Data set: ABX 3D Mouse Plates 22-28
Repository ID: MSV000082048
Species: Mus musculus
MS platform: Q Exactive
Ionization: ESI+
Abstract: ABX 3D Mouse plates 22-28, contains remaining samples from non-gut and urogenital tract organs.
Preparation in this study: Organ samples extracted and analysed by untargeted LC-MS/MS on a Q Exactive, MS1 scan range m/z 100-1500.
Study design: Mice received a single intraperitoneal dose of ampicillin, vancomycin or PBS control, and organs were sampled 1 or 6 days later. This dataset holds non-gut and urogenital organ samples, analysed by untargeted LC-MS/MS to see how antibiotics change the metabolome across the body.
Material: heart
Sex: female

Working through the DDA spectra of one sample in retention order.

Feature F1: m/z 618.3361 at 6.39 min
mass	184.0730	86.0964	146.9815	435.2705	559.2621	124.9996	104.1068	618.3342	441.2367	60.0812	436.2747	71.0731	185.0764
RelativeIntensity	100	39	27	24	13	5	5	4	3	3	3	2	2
label	-	C5H12N+	C2H5NaO4P+	C23H40NaO6+ (loss of C5H14NO4P)	C25H45NaO10P+ (loss of C3H9N)	-	C5H14NO+	C28H54NNaO10P+ (precursor)	-	-	-	-	-
Annotation: Composition C28H54NNaO10P+; not identified further. Estimated probability 0.99.

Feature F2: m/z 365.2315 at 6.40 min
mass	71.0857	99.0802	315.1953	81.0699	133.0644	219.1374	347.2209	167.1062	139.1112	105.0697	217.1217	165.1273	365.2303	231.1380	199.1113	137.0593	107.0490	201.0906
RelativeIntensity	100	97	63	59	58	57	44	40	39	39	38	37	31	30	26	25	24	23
label	C5H11+	C6H11O+	C20H27O3+ (loss of CH6O2)	C6H9+	C9H9O+	C14H19O2+ (loss of C7H14O3)	C21H31O4+ (loss of H2O)	C10H15O2+ (loss of C11H18O3)	C9H15O+	C8H9+	C14H17O2+ (loss of C7H16O3)	C11H17O+	C21H33O5+ (precursor)	C15H19O2+ (loss of C6H14O3)	C14H15O+ (loss of C7H18O4)	C8H9O2+	C7H7O+	-
Annotation: Composition C21H33O5+; not identified further. Estimated probability 0.99.

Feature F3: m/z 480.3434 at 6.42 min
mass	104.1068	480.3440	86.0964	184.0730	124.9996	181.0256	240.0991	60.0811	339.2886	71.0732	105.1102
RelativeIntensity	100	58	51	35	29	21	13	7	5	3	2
label	C5H14NO+	C24H51NO6P+ (precursor)	C5H12N+	C5H15NO4P+	C2H6O4P+	C5H10O5P+	C8H19NO5P+	C3H10N+	C21H39O3+ (loss of C3H12NO3P)	-	-
Annotation: Composition C24H51NO6P+; not identified further. Likely class: Glycerophospholipids. Estimated probability 1.00.

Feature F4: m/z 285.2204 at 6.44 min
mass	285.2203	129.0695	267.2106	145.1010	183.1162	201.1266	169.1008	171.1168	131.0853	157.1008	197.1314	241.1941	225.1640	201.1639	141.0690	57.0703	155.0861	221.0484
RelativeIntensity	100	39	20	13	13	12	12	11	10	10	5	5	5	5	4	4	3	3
label	C20H29O+ (precursor)	C10H9+ (loss of C10H20O)	C20H27+ (loss of H2O)	C11H13+ (loss of C9H16O)	C14H15+ (loss of C6H14O)	C14H17O+ (loss of C6H12)	C13H13+ (loss of C7H16O)	C13H15+ (loss of C7H14O)	C10H11+ (loss of C10H18O)	C12H13+ (loss of C8H16O)	C15H17+ (loss of C5H12O)	C18H25+ (loss of C2H4O)	C17H21+ (loss of C3H8O)	C15H21+ (loss of C5H8O)	C11H9+ (loss of C9H20O)	C4H9+	C12H11+ (loss of C8H18O)	-
Annotation: Composition C20H29O+; not identified further. Estimated probability 1.00.

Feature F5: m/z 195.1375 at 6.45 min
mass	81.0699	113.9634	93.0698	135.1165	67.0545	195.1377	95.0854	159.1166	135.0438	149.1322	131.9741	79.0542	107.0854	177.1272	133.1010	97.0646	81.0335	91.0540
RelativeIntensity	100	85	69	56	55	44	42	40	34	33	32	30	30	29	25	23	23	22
label	C6H9+ (loss of C6H10O2)	-	C7H9+ (loss of C5H10O2)	C10H15+ (loss of C2H4O2)	C5H7+ (loss of C7H12O2)	C12H19O2+ (precursor)	C7H11+ (loss of C5H8O2)	C12H15+ (loss of 2 H2O)	-	C11H17+ (loss of CH2O2)	-	C6H7+ (loss of C6H12O2)	C8H11+ (loss of C4H8O2)	C12H17O+ (loss of H2O)	C10H13+ (loss of C2H6O2)	C6H9O+ (loss of C6H10O)	C5H5O+ (loss of C7H14O)	C7H7+ (loss of C5H12O2)
Annotation: Ion C12H19O2+, likely [M+H]+ of C12H18O2; structure open. Likely class: Lactones. Estimated probability 0.93.
